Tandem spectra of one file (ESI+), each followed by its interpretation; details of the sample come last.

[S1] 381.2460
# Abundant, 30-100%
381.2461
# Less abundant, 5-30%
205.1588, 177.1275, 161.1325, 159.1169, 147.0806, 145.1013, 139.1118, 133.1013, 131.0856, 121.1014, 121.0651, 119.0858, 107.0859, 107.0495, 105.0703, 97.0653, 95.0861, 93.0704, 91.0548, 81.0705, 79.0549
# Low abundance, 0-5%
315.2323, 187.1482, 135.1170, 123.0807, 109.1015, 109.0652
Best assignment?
Precursor ion composition C22H37O3S+; no structure assigned. Elutes at 8.2 min.
Peak assignments: m/z 381.2461 precursor | m/z 315.2323 C21H31O2+ (loss of CH6OS) | m/z 205.1588 C14H21O+ | m/z 187.1482 C14H19+ | m/z 177.1275 C12H17O+ | m/z 161.1325 C12H17+ | m/z 159.1169 C12H15+ | m/z 147.0806 C10H11O+ | m/z 139.1118 C9H15O+ | m/z 135.1170 C10H15+ | m/z 131.0856 C10H11+ | m/z 123.0807 C8H11O+ | m/z 121.1014 C9H13+ | m/z 121.0651 C8H9O+ | m/z 119.0858 C9H11+ | m/z 109.1015 C8H13+ | m/z 109.0652 C7H9O+ | m/z 107.0859 C8H11+ | m/z 107.0495 C7H7O+ | m/z 105.0703 C8H9+ | m/z 97.0653 C6H9O+ | m/z 95.0861 C7H11+ | m/z 93.0704 C7H9+ | m/z 91.0548 C7H7+ | m/z 81.0705 C6H9+ | m/z 79.0549 C6H7+

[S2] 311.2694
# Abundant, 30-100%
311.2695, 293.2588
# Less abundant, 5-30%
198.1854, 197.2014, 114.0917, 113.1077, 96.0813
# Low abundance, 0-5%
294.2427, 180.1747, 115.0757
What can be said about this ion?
The ion is C18H35N2O2+. Estimated probability 0.97. Elutes at 7.8 min.
Possible structures for C18H34N2O2 [M+H]+ (probability): 1,8-diazacycloicosane-2,9-dione, O=C1CCCCCCCCCCCNC(=O)CCCCCN1 0.43 | other 0.57
Peak assignments: m/z 311.2695 precursor | m/z 293.2588 C18H33N2O+ (loss of H2O) | m/z 198.1854 C12H24NO+ | m/z 197.2014 C12H25N2+ | m/z 180.1747 C12H22N+ | m/z 114.0917 C6H12NO+ | m/z 113.1077 C6H13N2+ | m/z 96.0813 C6H10N+

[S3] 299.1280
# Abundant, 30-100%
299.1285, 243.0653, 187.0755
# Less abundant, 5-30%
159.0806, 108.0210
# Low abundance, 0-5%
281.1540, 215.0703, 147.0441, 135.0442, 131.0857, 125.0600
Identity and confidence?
Likely formula C18H18O4 ([M+H]+, ion C18H19O4+). Estimated probability 0.90. Elutes at 8.3 min.
Peak assignments: m/z 299.1285 precursor | m/z 243.0653 C14H11O4+ (loss of C4H8) | m/z 187.0755 C12H11O2+ | m/z 159.0806 C11H11O+ | m/z 135.0442 C8H7O2+ | m/z 131.0857 C10H11+

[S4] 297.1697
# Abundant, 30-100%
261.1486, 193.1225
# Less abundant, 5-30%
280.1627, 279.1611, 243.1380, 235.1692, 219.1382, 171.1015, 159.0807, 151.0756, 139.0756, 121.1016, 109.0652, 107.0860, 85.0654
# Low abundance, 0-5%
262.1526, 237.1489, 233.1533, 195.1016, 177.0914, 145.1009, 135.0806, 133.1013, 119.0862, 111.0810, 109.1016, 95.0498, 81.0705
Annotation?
Likely formula C16H24O5 ([M+H]+, ion C16H25O5+). Estimated probability 0.70. Elutes at 8.2 min.
Peak assignments: m/z 279.1611 C16H23O4+ (loss of H2O) | m/z 261.1486 C16H21O3+ (loss of 2 H2O) | m/z 243.1380 C16H19O2+ (loss of 3 H2O) | m/z 237.1489 C14H21O3+ (loss of C2H4O2) | m/z 235.1692 C15H23O2+ (loss of CH2O3) | m/z 219.1382 C14H19O2+ (loss of C2H6O3) | m/z 195.1016 C11H15O3+ | m/z 193.1225 C12H17O2+ | m/z 177.0914 C11H13O2+ | m/z 171.1015 C9H15O3+ | m/z 159.0807 C11H11O+ | m/z 151.0756 C9H11O2+ | m/z 139.0756 C8H11O2+ | m/z 135.0806 C9H11O+ | m/z 121.1016 C9H13+ | m/z 119.0862 C9H11+ | m/z 111.0810 C7H11O+ | m/z 109.1016 C8H13+ | m/z 109.0652 C7H9O+ | m/z 107.0860 C8H11+ | m/z 95.0498 C6H7O+ | m/z 85.0654 C5H9O+ | m/z 81.0705 C6H9+

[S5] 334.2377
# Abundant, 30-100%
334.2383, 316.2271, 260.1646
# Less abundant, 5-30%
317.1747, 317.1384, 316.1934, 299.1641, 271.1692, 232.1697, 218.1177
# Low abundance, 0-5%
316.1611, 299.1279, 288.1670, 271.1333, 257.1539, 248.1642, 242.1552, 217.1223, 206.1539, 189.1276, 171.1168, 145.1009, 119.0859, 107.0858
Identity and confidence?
Likely formula C20H31NO3 ([M+H]+, ion C20H32NO3+). Estimated probability 0.70. Elutes at 8.0 min.
Peak assignments: m/z 334.2383 precursor | m/z 316.2271 C20H30NO2+ (loss of H2O) | m/z 271.1692 C18H23O2+ (loss of C2H9NO) | m/z 260.1646 C16H22NO2+ (loss of C4H10O) | m/z 232.1697 C15H22NO+ | m/z 218.1177 C13H16NO2+ | m/z 171.1168 C13H15+

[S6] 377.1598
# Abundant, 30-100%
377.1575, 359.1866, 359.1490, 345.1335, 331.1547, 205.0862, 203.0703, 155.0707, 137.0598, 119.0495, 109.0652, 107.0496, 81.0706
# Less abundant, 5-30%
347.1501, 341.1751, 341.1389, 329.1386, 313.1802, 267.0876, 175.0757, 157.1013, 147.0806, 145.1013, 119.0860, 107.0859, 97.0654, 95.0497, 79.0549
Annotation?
No confident match or formula. Elutes at 7.2 min.

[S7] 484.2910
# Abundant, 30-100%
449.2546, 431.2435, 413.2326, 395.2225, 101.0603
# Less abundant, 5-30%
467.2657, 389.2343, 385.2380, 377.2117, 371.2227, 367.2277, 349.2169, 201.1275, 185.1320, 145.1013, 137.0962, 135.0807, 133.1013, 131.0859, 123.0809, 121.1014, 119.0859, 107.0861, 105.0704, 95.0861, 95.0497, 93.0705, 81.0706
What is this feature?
Likely formula C25H38O8 ([M+NH4]+, ion C25H42NO8+). Estimated probability 0.93. Elutes at 8.8 min.
Peak assignments: m/z 467.2657 C25H39O8+ (loss of NH3) | m/z 449.2546 C25H37O7+ (loss of H2O + NH3) | m/z 431.2435 C25H35O6+ (loss of 2 H2O + NH3) | m/z 413.2326 C25H33O5+ (loss of H9NO3) | m/z 395.2225 C25H31O4+ (loss of H11NO4) | m/z 389.2343 C23H33O5+ (loss of C2H9NO3) | m/z 385.2380 C24H33O4+ (loss of CH9NO4) | m/z 371.2227 C23H31O4+ | m/z 367.2277 C24H31O3+ | m/z 349.2169 C24H29O2+ | m/z 201.1275 C14H17O+ | m/z 137.0962 C9H13O+ | m/z 135.0807 C9H11O+ | m/z 131.0859 C10H11+ | m/z 123.0809 C8H11O+ | m/z 121.1014 C9H13+ | m/z 119.0859 C9H11+ | m/z 107.0861 C8H11+ | m/z 105.0704 C8H9+ | m/z 101.0603 C5H9O2+ | m/z 95.0861 C7H11+ | m/z 95.0497 C6H7O+ | m/z 93.0705 C7H9+ | m/z 81.0706 C6H9+

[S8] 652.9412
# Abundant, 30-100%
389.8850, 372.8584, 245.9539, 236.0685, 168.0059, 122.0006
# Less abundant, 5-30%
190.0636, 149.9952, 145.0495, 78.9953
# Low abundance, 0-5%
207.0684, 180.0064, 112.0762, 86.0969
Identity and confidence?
Unassigned. Elutes at 8.1 min.

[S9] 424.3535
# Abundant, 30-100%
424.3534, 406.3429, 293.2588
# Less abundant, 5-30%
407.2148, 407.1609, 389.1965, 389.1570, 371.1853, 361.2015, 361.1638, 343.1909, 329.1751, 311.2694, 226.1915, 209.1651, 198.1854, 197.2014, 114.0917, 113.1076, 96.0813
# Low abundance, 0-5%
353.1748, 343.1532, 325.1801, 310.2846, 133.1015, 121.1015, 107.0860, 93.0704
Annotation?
The ion is C24H46N3O3+. Estimated probability 1.00. Elutes at 7.6 min.
Peak assignments: m/z 424.3534 precursor | m/z 406.3429 C24H44N3O2+ (loss of H2O) | m/z 311.2694 C18H35N2O2+ | m/z 293.2588 C18H33N2O+ | m/z 226.1915 C12H24N3O+ | m/z 209.1651 C12H21N2O+ | m/z 198.1854 C12H24NO+ | m/z 197.2014 C12H25N2+ | m/z 121.1015 C9H13+ | m/z 114.0917 C6H12NO+ | m/z 113.1076 C6H13N2+ | m/z 107.0860 C8H11+ | m/z 96.0813 C6H10N+ | m/z 93.0704 C7H9+

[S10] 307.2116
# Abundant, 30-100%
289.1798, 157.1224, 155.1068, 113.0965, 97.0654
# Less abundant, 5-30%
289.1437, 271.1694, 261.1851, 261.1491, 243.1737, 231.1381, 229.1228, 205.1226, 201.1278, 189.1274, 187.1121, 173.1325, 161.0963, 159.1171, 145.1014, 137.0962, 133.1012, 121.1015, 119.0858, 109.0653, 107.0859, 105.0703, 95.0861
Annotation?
Likely formula C15H30O6 ([M+H]+, ion C15H31O6+). Estimated probability 0.98. Elutes at 8.2 min.
Possible structures for C15H30O6 [M+H]+ (probability): 2-[2-[2-(2-hydroxyethoxy)ethoxy]ethoxy]ethyl heptanoate, CCCCCCC(=O)OCCOCCOCCOCCO 0.44 | other 0.56
Peak assignments: m/z 205.1226 C13H17O2+ | m/z 189.1274 C13H17O+ | m/z 173.1325 C13H17+ | m/z 161.0963 C11H13O+ | m/z 159.1171 C12H15+ | m/z 157.1224 C9H17O2+ | m/z 155.1068 C9H15O2+ | m/z 137.0962 C9H13O+ | m/z 121.1015 C9H13+ | m/z 119.0858 C9H11+ | m/z 113.0965 C7H13O+ | m/z 109.0653 C7H9O+ | m/z 107.0859 C8H11+ | m/z 105.0703 C8H9+ | m/z 97.0654 C6H9O+ | m/z 95.0861 C7H11+

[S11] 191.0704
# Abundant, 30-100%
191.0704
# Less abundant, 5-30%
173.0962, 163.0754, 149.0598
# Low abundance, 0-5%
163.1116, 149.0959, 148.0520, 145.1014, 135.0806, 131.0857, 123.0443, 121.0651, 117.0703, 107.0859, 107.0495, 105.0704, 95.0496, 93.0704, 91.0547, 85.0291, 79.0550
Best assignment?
The ion is C11H11O3+. Estimated probability 1.00. Elutes at 7.3 min.
Peak assignments: m/z 191.0704 precursor | m/z 163.0754 C10H11O2+ (loss of CO) | m/z 149.0598 C9H9O2+ (loss of C2H2O) | m/z 148.0520 C9H8O2+• | m/z 135.0806 C9H11O+ (loss of C2O2) | m/z 123.0443 C7H7O2+ (loss of C4H4O) | m/z 121.0651 C8H9O+ (loss of C3H2O2) | m/z 107.0859 C8H11+ (loss of C3O3) | m/z 107.0495 C7H7O+ (loss of C4H4O2) | m/z 95.0496 C6H7O+ (loss of C5H4O2) | m/z 85.0291 C4H5O2+

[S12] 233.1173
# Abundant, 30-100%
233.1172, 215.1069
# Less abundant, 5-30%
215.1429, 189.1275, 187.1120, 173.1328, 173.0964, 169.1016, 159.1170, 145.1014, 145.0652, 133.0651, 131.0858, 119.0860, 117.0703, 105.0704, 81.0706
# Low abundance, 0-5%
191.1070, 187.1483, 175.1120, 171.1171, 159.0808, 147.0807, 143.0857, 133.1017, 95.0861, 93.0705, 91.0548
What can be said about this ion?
The ion is C14H17O3+. Estimated probability 1.00. Elutes at 8.7 min.
Peak assignments: m/z 233.1172 precursor | m/z 215.1069 C14H15O2+ (loss of H2O) | m/z 191.1070 C12H15O2+ (loss of C2H2O) | m/z 189.1275 C13H17O+ (loss of CO2) | m/z 187.1120 C13H15O+ (loss of CH2O2) | m/z 175.1120 C12H15O+ (loss of C2H2O2) | m/z 173.0964 C12H13O+ (loss of C2H4O2) | m/z 171.1171 C13H15+ (loss of CH2O3) | m/z 169.1016 C13H13+ (loss of CH2O2 + H2O) | m/z 159.1170 C12H15+ (loss of C2H2O3) | m/z 159.0808 C11H11O+ (loss of C3H6O2) | m/z 147.0807 C10H11O+ (loss of C4H6O2) | m/z 145.0652 C10H9O+ (loss of C4H8O2) | m/z 143.0857 C11H11+ (loss of C3H6O3) | m/z 133.0651 C9H9O+ | m/z 131.0858 C10H11+ | m/z 119.0860 C9H11+ | m/z 117.0703 C9H9+ | m/z 105.0704 C8H9+ | m/z 95.0861 C7H11+ | m/z 93.0705 C7H9+ | m/z 91.0548 C7H7+ | m/z 81.0706 C6H9+

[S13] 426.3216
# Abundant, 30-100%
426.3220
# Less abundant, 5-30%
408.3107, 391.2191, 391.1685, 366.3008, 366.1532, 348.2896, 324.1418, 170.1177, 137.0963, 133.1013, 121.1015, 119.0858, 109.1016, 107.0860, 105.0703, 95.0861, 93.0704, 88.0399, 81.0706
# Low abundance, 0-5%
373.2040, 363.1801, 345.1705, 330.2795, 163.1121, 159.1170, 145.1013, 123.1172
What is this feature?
Likely formula C24H43NO5 ([M+H]+, ion C24H44NO5+). Estimated probability 0.78. Elutes at 7.8 min.
Peak assignments: m/z 426.3220 precursor | m/z 366.3008 C22H40NO3+ (loss of C2H4O2) | m/z 330.2795 C22H36NO+ (loss of C2H8O4) | m/z 170.1177 C9H16NO2+ | m/z 163.1121 C11H15O+ | m/z 159.1170 C12H15+ | m/z 137.0963 C9H13O+ | m/z 123.1172 C9H15+ | m/z 121.1015 C9H13+ | m/z 119.0858 C9H11+ | m/z 109.1016 C8H13+ | m/z 107.0860 C8H11+ | m/z 105.0703 C8H9+ | m/z 95.0861 C7H11+ | m/z 93.0704 C7H9+ | m/z 88.0399 C3H6NO2+ | m/z 81.0706 C6H9+

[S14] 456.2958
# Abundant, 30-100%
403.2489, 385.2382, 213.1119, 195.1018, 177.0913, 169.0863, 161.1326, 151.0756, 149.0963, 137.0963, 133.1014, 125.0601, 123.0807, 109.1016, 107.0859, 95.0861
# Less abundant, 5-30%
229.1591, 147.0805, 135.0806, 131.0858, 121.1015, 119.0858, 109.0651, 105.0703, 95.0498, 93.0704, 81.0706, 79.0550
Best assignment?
Likely formula C24H38O7 ([M+NH4]+, ion C24H42NO7+). Estimated probability 0.98. Elutes at 8.8 min.
Peak assignments: m/z 403.2489 C24H35O5+ (loss of 2 H2O + NH3) | m/z 385.2382 C24H33O4+ (loss of H9NO3) | m/z 229.1591 C16H21O+ | m/z 195.1018 C11H15O3+ | m/z 177.0913 C11H13O2+ | m/z 169.0863 C9H13O3+ | m/z 161.1326 C12H17+ | m/z 151.0756 C9H11O2+ | m/z 149.0963 C10H13O+ | m/z 147.0805 C10H11O+ | m/z 137.0963 C9H13O+ | m/z 135.0806 C9H11O+ | m/z 131.0858 C10H11+ | m/z 125.0601 C7H9O2+ | m/z 123.0807 C8H11O+ | m/z 121.1015 C9H13+ | m/z 119.0858 C9H11+ | m/z 109.1016 C8H13+ | m/z 109.0651 C7H9O+ | m/z 107.0859 C8H11+ | m/z 105.0703 C8H9+ | m/z 95.0861 C7H11+ | m/z 95.0498 C6H7O+ | m/z 93.0704 C7H9+ | m/z 81.0706 C6H9+ | m/z 79.0550 C6H7+

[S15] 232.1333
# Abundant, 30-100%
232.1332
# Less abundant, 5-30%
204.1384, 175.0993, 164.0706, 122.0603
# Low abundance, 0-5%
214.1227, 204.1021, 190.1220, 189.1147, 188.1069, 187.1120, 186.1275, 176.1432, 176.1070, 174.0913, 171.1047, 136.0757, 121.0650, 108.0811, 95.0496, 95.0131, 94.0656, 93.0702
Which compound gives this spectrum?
The ion is C14H18NO2+. Estimated probability 1.00. Elutes at 8.0 min.
Peak assignments: m/z 232.1332 precursor | m/z 214.1227 C14H16NO+ (loss of H2O) | m/z 204.1384 C13H18NO+ (loss of CO) | m/z 204.1021 C12H14NO2+ (loss of C2H4) | m/z 188.1069 C12H14NO+ (loss of C2H4O) | m/z 187.1120 C13H15O+ (loss of CH3NO) | m/z 186.1275 C13H16N+ (loss of CH2O2) | m/z 176.1432 C12H18N+ (loss of C2O2) | m/z 176.1070 C11H14NO+ (loss of C3H4O) | m/z 175.0993 C11H13NO+• | m/z 174.0913 C11H12NO+ (loss of C3H6O) | m/z 164.0706 C9H10NO2+ (loss of C5H8) | m/z 136.0757 C8H10NO+ (loss of C6H8O) | m/z 122.0603 C7H8NO+ | m/z 108.0811 C7H10N+ | m/z 95.0131 C5H3O2+ | m/z 94.0656 C6H8N+

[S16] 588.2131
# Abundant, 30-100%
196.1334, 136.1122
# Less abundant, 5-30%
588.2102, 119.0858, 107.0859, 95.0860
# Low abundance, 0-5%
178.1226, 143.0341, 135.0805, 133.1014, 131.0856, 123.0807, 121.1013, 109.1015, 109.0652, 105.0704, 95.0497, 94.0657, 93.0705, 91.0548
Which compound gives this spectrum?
Precursor ion composition C22H38NO17+; no structure assigned. Elutes at 7.8 min.
Peak assignments: m/z 588.2102 precursor | m/z 196.1334 C11H18NO2+ | m/z 136.1122 C9H14N+ | m/z 119.0858 C9H11+ | m/z 109.1015 C8H13+ | m/z 107.0859 C8H11+ | m/z 105.0704 C8H9+ | m/z 95.0860 C7H11+ | m/z 93.0705 C7H9+

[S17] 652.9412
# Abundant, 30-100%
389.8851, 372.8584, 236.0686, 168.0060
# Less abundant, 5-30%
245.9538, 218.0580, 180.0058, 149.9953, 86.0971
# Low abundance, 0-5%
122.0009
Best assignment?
Not annotated. Elutes at 7.9 min.

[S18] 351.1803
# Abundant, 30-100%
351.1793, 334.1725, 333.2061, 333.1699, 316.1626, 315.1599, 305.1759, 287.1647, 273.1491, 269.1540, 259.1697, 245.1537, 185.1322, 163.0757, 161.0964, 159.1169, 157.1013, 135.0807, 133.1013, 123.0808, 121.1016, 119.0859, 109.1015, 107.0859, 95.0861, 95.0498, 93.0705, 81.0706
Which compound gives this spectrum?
Not annotated. Elutes at 7.5 min.

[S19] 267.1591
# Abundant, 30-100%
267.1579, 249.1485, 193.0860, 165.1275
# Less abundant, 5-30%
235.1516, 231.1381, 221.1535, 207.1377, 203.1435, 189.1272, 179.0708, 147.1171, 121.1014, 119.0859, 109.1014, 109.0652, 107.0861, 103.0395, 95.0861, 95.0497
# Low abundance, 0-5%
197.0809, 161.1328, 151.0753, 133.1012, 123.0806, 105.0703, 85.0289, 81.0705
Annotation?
No confident match or formula. Elutes at 8.5 min.

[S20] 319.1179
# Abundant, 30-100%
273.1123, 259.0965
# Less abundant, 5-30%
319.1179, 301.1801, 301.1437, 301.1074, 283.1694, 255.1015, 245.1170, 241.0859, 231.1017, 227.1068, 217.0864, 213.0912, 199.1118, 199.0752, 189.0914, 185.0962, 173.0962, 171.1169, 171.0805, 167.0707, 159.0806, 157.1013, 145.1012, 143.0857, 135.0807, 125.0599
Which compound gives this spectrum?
Likely formula C17H18O6 ([M+H]+, ion C17H19O6+). Estimated probability 0.85. Elutes at 7.9 min.
Peak assignments: m/z 319.1179 precursor | m/z 301.1074 C17H17O5+ (loss of H2O) | m/z 273.1123 C16H17O4+ (loss of CH2O2) | m/z 259.0965 C15H15O4+ (loss of C2H4O2) | m/z 255.1015 C16H15O3+ (loss of CH2O2 + H2O) | m/z 241.0859 C15H13O3+ (loss of C2H6O3) | m/z 231.1017 C14H15O3+ (loss of C3H4O3) | m/z 227.1068 C15H15O2+ (loss of C2H4O4) | m/z 217.0864 C13H13O3+ | m/z 213.0912 C14H13O2+ | m/z 199.1118 C14H15O+ | m/z 199.0752 C13H11O2+ | m/z 189.0914 C12H13O2+ | m/z 185.0962 C13H13O+ | m/z 173.0962 C12H13O+ | m/z 171.1169 C13H15+ | m/z 171.0805 C12H11O+ | m/z 167.0707 C9H11O3+ | m/z 159.0806 C11H11O+ | m/z 157.1013 C12H13+ | m/z 143.0857 C11H11+ | m/z 135.0807 C9H11O+ | m/z 125.0599 C7H9O2+

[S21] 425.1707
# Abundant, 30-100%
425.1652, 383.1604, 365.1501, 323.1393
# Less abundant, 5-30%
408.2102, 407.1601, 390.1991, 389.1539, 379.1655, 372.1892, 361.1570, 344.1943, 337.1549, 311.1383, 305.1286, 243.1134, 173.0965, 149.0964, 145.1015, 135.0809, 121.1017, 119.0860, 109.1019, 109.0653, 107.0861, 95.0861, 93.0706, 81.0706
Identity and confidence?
Likely formula C23H24N2O6 ([M+H]+, ion C23H25N2O6+). Estimated probability 0.86. Elutes at 7.8 min.
Peak assignments: m/z 407.1601 C23H23N2O5+ (loss of H2O) | m/z 383.1604 C21H23N2O5+ (loss of C2H2O) | m/z 379.1655 C22H23N2O4+ (loss of CH2O2) | m/z 365.1501 C21H21N2O4+ (loss of C2H4O2) | m/z 361.1570 C22H21N2O3+ (loss of CH2O2 + H2O) | m/z 337.1549 C20H21N2O3+ (loss of C3H4O3) | m/z 323.1393 C19H19N2O3+ | m/z 311.1383 C15H21NO6+• | m/z 305.1286 C19H17N2O2+ | m/z 243.1134 C14H15N2O2+ | m/z 173.0965 C12H13O+ | m/z 149.0964 C10H13O+ | m/z 135.0809 C9H11O+ | m/z 121.1017 C9H13+ | m/z 119.0860 C9H11+ | m/z 109.1019 C8H13+ | m/z 109.0653 C7H9O+ | m/z 107.0861 C8H11+ | m/z 95.0861 C7H11+ | m/z 93.0706 C7H9+ | m/z 81.0706 C6H9+

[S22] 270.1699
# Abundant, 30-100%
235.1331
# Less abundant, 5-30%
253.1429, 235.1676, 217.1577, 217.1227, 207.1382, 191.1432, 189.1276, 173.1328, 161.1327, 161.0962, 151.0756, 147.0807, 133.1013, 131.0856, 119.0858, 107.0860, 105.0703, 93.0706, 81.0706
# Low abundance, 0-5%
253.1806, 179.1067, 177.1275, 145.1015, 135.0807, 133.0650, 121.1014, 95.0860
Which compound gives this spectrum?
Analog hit: a known compound | C=CC(C)(O)CCC=C(C)C1CC=C(C)C(=O)O1 | [M+NH4]+ | delta +1.9793 | +O -CH2. 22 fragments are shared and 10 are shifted. Likely C14H20O4, observed as [M+NH4]+. The formula is firmer than the structure. Elutes at 8.8 min.
Peak assignments: m/z 235.1331 C14H19O3+ (loss of H2O + NH3) | m/z 217.1227 C14H17O2+ (loss of 2 H2O + NH3) | m/z 207.1382 C13H19O2+ (loss of CH5NO2) | m/z 191.1432 C13H19O+ (loss of CH5NO3) | m/z 189.1276 C13H17O+ (loss of CH7NO3) | m/z 179.1067 C11H15O2+ (loss of C3H9NO2) | m/z 177.1275 C12H17O+ (loss of C2H7NO3) | m/z 173.1328 C13H17+ (loss of CH7NO4) | m/z 161.1327 C12H17+ | m/z 161.0962 C11H13O+ | m/z 151.0756 C9H11O2+ | m/z 147.0807 C10H11O+ | m/z 135.0807 C9H11O+ | m/z 133.0650 C9H9O+ | m/z 131.0856 C10H11+ | m/z 121.1014 C9H13+ | m/z 119.0858 C9H11+ | m/z 107.0860 C8H11+ | m/z 105.0703 C8H9+ | m/z 95.0860 C7H11+ | m/z 93.0706 C7H9+ | m/z 81.0706 C6H9+

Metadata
Source given for the study: environmental samples
Mass spectrometer: Q Exactive
Preparation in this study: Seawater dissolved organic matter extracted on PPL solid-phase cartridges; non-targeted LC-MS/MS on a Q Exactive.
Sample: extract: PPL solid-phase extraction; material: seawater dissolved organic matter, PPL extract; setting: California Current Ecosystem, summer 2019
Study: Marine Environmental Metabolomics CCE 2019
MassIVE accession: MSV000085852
